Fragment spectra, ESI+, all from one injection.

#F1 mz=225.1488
strong (>30%): 207.138 [C13H19O2+ (H2O lost)]
medium (5-30%): 85.029 [C4H5O2+] 99.044 [C5H7O2+] 107.086 [C8H11+] 109.065 [C7H9O+] 123.117 [C9H15+] 137.096 [C9H13O+ (C4H8O2 lost)] 149.096 [C10H13O+ (C3H8O2 lost)] 189.128 [C13H17O+ (2 H2O lost)] 225.148 [C13H21O3+ (precursor)]
Annotation: Ion formula C13H21O3+; adduct and structure open. Estimated probability 1.00. Eluted at 318 s.

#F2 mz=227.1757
strong (>30%): 100.112 [C6H14N+] 209.166 [C12H21N2O+ (H2O lost)] 227.176 [C12H23N2O2+ (precursor)]
medium (5-30%): 113.060 [C6H9O2+] 149.096 [C10H13O+ (C2H10N2O lost)] 163.112 [C11H15O+ (CH8N2O lost)] 191.107 209.118
weak (<5%): 121.101 [C9H13+] 123.081 [C8H11O+]
Annotation: Ion formula C12H23N2O2+; adduct and structure open. Estimated probability 1.00. Eluted at 359 s.

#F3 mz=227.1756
strong (>30%): 100.112 [C6H14N+] 209.165 [C12H21N2O+ (H2O lost)] 227.176 [C12H23N2O2+ (precursor)]
medium (5-30%): 121.101 [C9H13+] 123.081 [C8H11O+] 169.086
weak (<5%): 81.070 83.086 107.086 209.119
Annotation: Ion formula C12H23N2O2+; adduct and structure open. Estimated probability 1.00. Eluted at 334 s.

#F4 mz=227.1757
strong (>30%): 100.112 [C6H14N+] 209.165 [C12H21N2O+ (H2O lost)] 227.176 [C12H23N2O2+ (precursor)]
medium (5-30%): 123.080 [C8H11O+]
weak (<5%): 83.086 [C6H11+] 107.086 121.101 163.112 169.086 209.119
Annotation: Ion formula C12H23N2O2+; adduct and structure open. Estimated probability 1.00. Eluted at 320 s.

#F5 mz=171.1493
strong (>30%): 89.071 [C3H9N2O+ (C6H10 lost)] 100.112 [C6H14N+ (C3H5NO lost)] 171.149 [C9H19N2O+ (precursor)]
medium (5-30%): 83.086 [C6H11+ (C3H8N2O lost)] 142.147
weak (<5%): 88.953 107.086 111.080 113.107 [C6H13N2+ (C3H6O lost)] 125.096
Annotation: Likely formula C9H18N2O ([M+H]+, ion C9H19N2O+). Estimated probability 0.96. Eluted at 333 s.
Possible structures for C9H18N2O [M+H]+ (probability): 1-Cyclohexyl-3-ethylurea, CCNC(=O)NC1CCCCC1, p=23%; 2-amino-N-cyclohexylpropanamide, CC(N)C(=O)NC1CCCCC1, p=7%; something else, p=70%

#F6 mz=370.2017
strong (>30%): 131.086 [C10H11+] 311.128 [C19H19O4+ (C3H9N lost)] 370.202 [C22H28NO4+ (precursor)]
medium (5-30%): 131.049 [C9H7O+] 265.123 [C18H17O2+]
weak (<5%): 91.054 143.085 173.060 219.065 293.118 [C19H17O3+ (C3H11NO lost)]
Annotation: Ion formula C22H28NO4+; adduct and structure open. Estimated probability 1.00. Eluted at 309 s.

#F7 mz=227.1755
strong (>30%): 100.112 [C6H14N+] 209.165 [C12H21N2O+ (H2O lost)] 227.176 [C12H23N2O2+ (precursor)]
weak (<5%): 83.086 121.101 163.112 167.107 181.123 191.107 209.118
Annotation: Ion formula C12H23N2O2+; adduct and structure open. Estimated probability 1.00. Eluted at 326 s.

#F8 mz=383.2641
strong (>30%): 75.044 [C3H7O2+] 113.060 [C6H9O2+] 115.076 [C6H11O2+] 133.086 [C6H13O3+] 173.117 [C9H17O3+] 191.128 [C9H19O4+]
medium (5-30%): 97.065 [C6H9O+] 99.080 [C6H11O+] 117.091 [C6H13O2+] 164.921
Annotation: Ion formula C18H39O8+; adduct and structure open. Class: Organooxygen compounds. Estimated probability 0.95. Eluted at 309 s.

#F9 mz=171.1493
strong (>30%): 89.071 [C3H9N2O+ (C6H10 lost)] 171.149 [C9H19N2O+ (precursor)]
medium (5-30%): 83.086 [C6H11+ (C3H8N2O lost)]
weak (<5%): 100.112
Annotation: Likely formula C9H18N2O ([M+H]+, ion C9H19N2O+). Estimated probability 0.94. Eluted at 338 s.
Possible structures for C9H18N2O [M+H]+ (probability): 2-amino-N-cyclohexylpropanamide, CC(N)C(=O)NC1CCCCC1, p=8%; 2-(methylamino)-N-(1-methylcyclopentyl)acetamide, CNCC(=O)NC1(C)CCCC1, p=4%; 1-Cyclohexyl-3-ethylurea, CCNC(=O)NC1CCCCC1, p=4%; something else, p=84%

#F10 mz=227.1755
strong (>30%): 100.112 [C6H14N+] 209.165 [C12H21N2O+ (H2O lost)] 227.176 [C12H23N2O2+ (precursor)]
medium (5-30%): 181.122 [C11H17O2+ (CH6N2 lost)] 191.107
weak (<5%): 83.086 121.101 123.081 173.096 209.118
Annotation: Ion formula C12H23N2O2+; adduct and structure open. Estimated probability 1.00. Eluted at 348 s.

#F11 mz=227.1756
strong (>30%): 100.112 [C6H14N+] 209.165 [C12H21N2O+ (H2O lost)] 227.176 [C12H23N2O2+ (precursor)]
medium (5-30%): 109.065 [C7H9O+] 121.101 [C9H13+] 123.081 [C8H11O+] 149.096 [C10H13O+ (C2H10N2O lost)] 163.112 [C11H15O+ (CH8N2O lost)] 169.086 191.107
Annotation: Ion formula C12H23N2O2+; adduct and structure open. Estimated probability 1.00. Eluted at 308 s.

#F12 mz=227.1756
strong (>30%): 100.112 [C6H14N+] 209.165 [C12H21N2O+ (H2O lost)] 227.176 [C12H23N2O2+ (precursor)]
weak (<5%): 83.086 [C6H11+] 90.977 107.086 121.101 123.080 181.122 209.120
Annotation: Ion formula C12H23N2O2+; adduct and structure open. Estimated probability 1.00. Eluted at 353 s.

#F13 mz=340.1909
strong (>30%): 119.049 [C8H7O+] 235.112 [C17H15O+] 263.107 [C18H15O2+ (C3H11NO lost)] 340.191 [C21H26NO3+ (precursor)]
medium (5-30%): 87.044 [C4H7O2+] 131.070 [C6H11O3+] 237.128 [C17H17O+]
weak (<5%): 89.060 91.054 101.060
Annotation: Ion formula C21H26NO3+; adduct and structure open. Estimated probability 0.98. Eluted at 339 s.

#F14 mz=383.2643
strong (>30%): 75.044 [C3H7O2+] 113.060 [C6H9O2+] 115.076 [C6H11O2+] 133.086 [C6H13O3+] 173.117 [C9H17O3+] 191.128 [C9H19O4+]
medium (5-30%): 97.065 [C6H9O+] 99.081 [C6H11O+] 117.091 [C6H13O2+] 249.169 [C12H25O5+]
Annotation: Likely formula C18H38O8 ([M+H]+, ion C18H39O8+). Estimated probability 0.91. Eluted at 321 s.

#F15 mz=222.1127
strong (>30%): 148.039 [C8H6NO2+ (C4H10O lost)] 149.023 [C8H5O3+ (C4H11N lost)] 204.102 [C12H14NO2+ (H2O lost)]
medium (5-30%): 130.029 222.112 [C12H16NO3+ (precursor)]
Annotation: Ion formula C12H16NO3+; adduct and structure open. Estimated probability 1.00. Eluted at 322 s.

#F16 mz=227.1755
strong (>30%): 100.112 [C6H14N+] 209.165 [C12H21N2O+ (H2O lost)] 227.176 [C12H23N2O2+ (precursor)]
medium (5-30%): 181.122 [C11H17O2+ (CH6N2 lost)]
weak (<5%): 83.086 [C6H11+] 121.101 123.081 [C8H11O+] 167.107 169.086 209.118
Annotation: Ion formula C12H23N2O2+; adduct and structure open. Estimated probability 1.00. Eluted at 340 s.

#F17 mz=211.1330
strong (>30%): 95.049 [C6H7O+] 99.044 [C5H7O2+]
medium (5-30%): 93.070 [C7H9+] 109.065 [C7H9O+] 133.101 [C10H13+ (C2H6O3 lost)] 135.081 [C9H11O+ (C3H8O2 lost)] 151.112 [C10H15O+ (C2H4O2 lost)] 153.091 [C9H13O2+ (C3H6O lost)] 169.122 [C10H17O2+ (C2H2O lost)] 193.122 [C12H17O2+ (H2O lost)]
Annotation: Ion formula C12H19O3+; adduct and structure open. Estimated probability 1.00. Eluted at 346 s.

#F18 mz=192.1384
strong (>30%): 119.049 [C8H7O+ from *C(=O)c1cccc(C)c1] 192.138 [C12H18NO+ (precursor)]
medium (5-30%): 100.076 [C5H10NO+ from *C(=O)N(CC)CC] 146.097 [C10H12N+ (C2H6O lost)] 174.092
weak (<5%): 109.065
Annotation: DEET, CCN(CC)C(=O)c1cccc(C)c1; C12H17NO, [M+H]+. No standard was run. Estimated probability 0.93. Eluted at 323 s.
Possible structures for C12H17NO [M+H]+ (probability): DEET, CCN(CC)C(=O)c1cccc(C)c1, p=93%; something else, p=7%

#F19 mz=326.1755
strong (>30%): 221.096 [C16H13O+] 249.091 [C17H13O2+ (C3H11NO lost)] 326.175 [C20H24NO3+ (precursor)]
medium (5-30%): 91.054 [C7H7+] 105.034 [C7H5O+] 117.055 [C5H9O3+] 179.086 [C14H11+] 193.101 [C15H13+] 239.107 [C16H15O2+ (C4H9NO lost)] 267.102 [C17H15O3+ (C3H9N lost)]
Annotation: Ion formula C20H24NO3+; adduct and structure open. Estimated probability 1.00. Eluted at 306 s.

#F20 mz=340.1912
strong (>30%): 263.107 [C18H15O2+ (C3H11NO lost)] 340.191 [C21H26NO3+ (precursor)]
medium (5-30%): 105.034 [C7H5O+] 105.070 [C8H9+] 114.091 [C6H12NO+] 117.070 [C9H9+] 133.065 [C9H9O+] 221.096 [C16H13O+] 235.112 [C17H15O+] 281.117 [C18H17O3+ (C3H9N lost)]
Annotation: Ion formula C21H26NO3+; adduct and structure open. Estimated probability 0.96. Eluted at 314 s.

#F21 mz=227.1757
strong (>30%): 100.112 [C6H14N+] 209.165 [C12H21N2O+ (H2O lost)] 227.176 [C12H23N2O2+ (precursor)]
weak (<5%): 83.086 [C6H11+] 121.101 123.081 149.096 167.107 191.107 209.118
Annotation: Ion formula C12H23N2O2+; adduct and structure open. Estimated probability 1.00. Eluted at 314 s.

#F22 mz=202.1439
strong (>30%): 167.107 [C10H15O2+ (H2O + NH3 lost)] 185.118 [C10H17O3+ (NH3 lost)]
medium (5-30%): 107.086 [C8H11+ (C2H9NO3 lost)] 109.065 [C7H9O+ (C3H11NO2 lost)] 121.101 [C9H13+ (CH7NO3 lost)] 123.117 [C9H15+ (CH5NO3 lost)] 125.096 [C8H13O+ (C2H7NO2 lost)] 139.112 [C9H15O+ (CH5NO2 lost)] 149.096 [C10H13O+ (2 H2O + NH3 lost)] 184.076
Annotation: Ion formula C10H20NO3+; adduct and structure open. Estimated probability 1.00. Eluted at 310 s.

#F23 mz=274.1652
strong (>30%): 117.055 [C5H9O3+] 239.128 [C13H19O4+ (H2O + NH3 lost)]
medium (5-30%): 153.091 [C9H13O2+] 179.107 [C11H15O2+ (C2H9NO3 lost)] 193.122 [C12H17O2+ (CH7NO3 lost)] 207.102 [C12H15O3+ (CH9NO2 lost)] 211.133 [C12H19O3+ (CH5NO2 lost)] 212.164 [C12H22NO2+ (CH2O3 lost)] 221.118 257.140
Annotation: Ion formula C13H24NO5+; adduct and structure open. Estimated probability 0.99. Eluted at 331 s.

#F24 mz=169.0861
strong (>30%): 81.070 [C6H9+ (C3H4O3 lost)] 109.065 [C7H9O+ (C2H4O2 lost)] 123.081 [C8H11O+ (CH2O2 lost)]
medium (5-30%): 95.086 [C7H11+ (C2H2O3 lost)] 107.086 [C8H11+ (CH2O3 lost)] 109.101 111.044 [C6H7O2+ (C3H6O lost)] 125.107 146.030 169.086 [C9H13O3+ (precursor)]
Annotation: Ion formula C9H13O3+; adduct and structure open. Estimated probability 1.00. Eluted at 323 s.

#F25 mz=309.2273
strong (>30%): 117.091 [C6H13O2+]
medium (5-30%): 99.080 [C6H11O+] 115.075 [C6H11O2+] 175.133 [C9H19O3+] 249.111 291.160 309.227 [C15H33O6+ (precursor)]
weak (<5%): 193.144 [C9H21O4+] 233.175 [C12H25O4+ (C3H8O2 lost)] 292.250
Annotation: Likely formula C15H32O6 ([M+H]+, ion C15H33O6+). Estimated probability 0.97. Eluted at 340 s.
Possible structures for C15H32O6 [M+H]+ (probability): PPG (5), CC(O)COC(C)COC(C)COC(C)COC(C)CO, p=20%; OCCCOCCCOCCCOCCCOCCCO, p=10%; CC(O)COCC(C)OC(C)COCC(C)OC(C)CO, p=8%; CC(O)COC(C)COCC(C)OCC(C)OCC(C)O, p=5%; CC(O)COCC(C)OCC(C)OCC(C)OCC(C)O (in silico), p=3%; something else, p=54%

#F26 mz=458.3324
strong (>30%): 75.044 [C3H7O2+] 113.060 [C6H9O2+] 115.075 [C6H11O2+] 117.091 [C6H13O2+] 133.086 [C6H13O3+] 173.117 [C9H17O3+] 191.128 [C9H19O4+] 441.307 [C21H45O9+ (NH3 lost)]
medium (5-30%): 99.081 [C6H11O+] 249.170 [C12H25O5+]
Annotation: Likely formula C21H44O9 ([M+NH4]+, ion C21H48NO9+). Estimated probability 0.99. Eluted at 351 s.

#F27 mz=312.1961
strong (>30%): 107.049 [C7H7O+] 149.060 [C9H9O2+] 193.101 [C15H13+] 253.123 [C17H17O2+ (C3H9N lost)] 312.196 [C20H26NO2+ (precursor)]
medium (5-30%): 105.070 [C8H9+]
weak (<5%): 79.054 253.089
Annotation: Ion formula C20H26NO2+; adduct and structure open. Estimated probability 0.99. Eluted at 321 s.

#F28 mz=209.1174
strong (>30%): 83.049 [C5H7O+] 109.065 [C7H9O+] 111.044 [C6H7O2+ (C6H10O lost)] 123.081 [C8H11O+ (C4H6O2 lost)] 139.112 [C9H15O+ (C3H2O2 lost)] 145.101 [C11H13+ (CH2O2 + H2O lost)] 151.076 [C9H11O2+ (C3H6O lost)] 163.112 [C11H15O+ (CH2O2 lost)] 191.107 [C12H15O2+ (H2O lost)]
medium (5-30%): 149.096 [C10H13O+ (C2H4O2 lost)]
Annotation: Ion formula C12H17O3+; adduct and structure open. Estimated probability 0.99. Eluted at 351 s.

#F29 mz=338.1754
strong (>30%): 251.107 [C17H15O2+ (C4H9NO lost)] 279.102 [C18H15O3+ (C3H9N lost)] 338.175 [C21H24NO3+ (precursor)]
medium (5-30%): 131.050 [C9H7O+] 131.070 [C6H11O3+] 192.094 [C15H12+•] 207.118 [C16H15+] 235.112 [C17H15O+] 261.091 [C18H13O2+ (C3H11NO lost)] 297.112
Annotation: Ion formula C21H24NO3+; adduct and structure open. Estimated probability 0.92. Eluted at 349 s.

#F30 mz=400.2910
strong (>30%): 75.044 [C3H7O2+] 89.060 [C4H9O2+] 115.075 [C6H11O2+] 117.091 [C6H13O2+] 133.086 [C6H13O3+] 173.118 [C9H17O3+] 191.128 [C9H19O4+] 323.128 383.265 [C18H39O8+ (NH3 lost)]
medium (5-30%): 103.076 [C5H11O2+]
Annotation: Likely formula C18H38O8 ([M+NH4]+, ion C18H42NO8+). Estimated probability 0.91. Eluted at 322 s.

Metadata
Acquired on: Q Exactive
This injection: run type: blank
Project: Moorea2021 Diel PearlJam Recharge
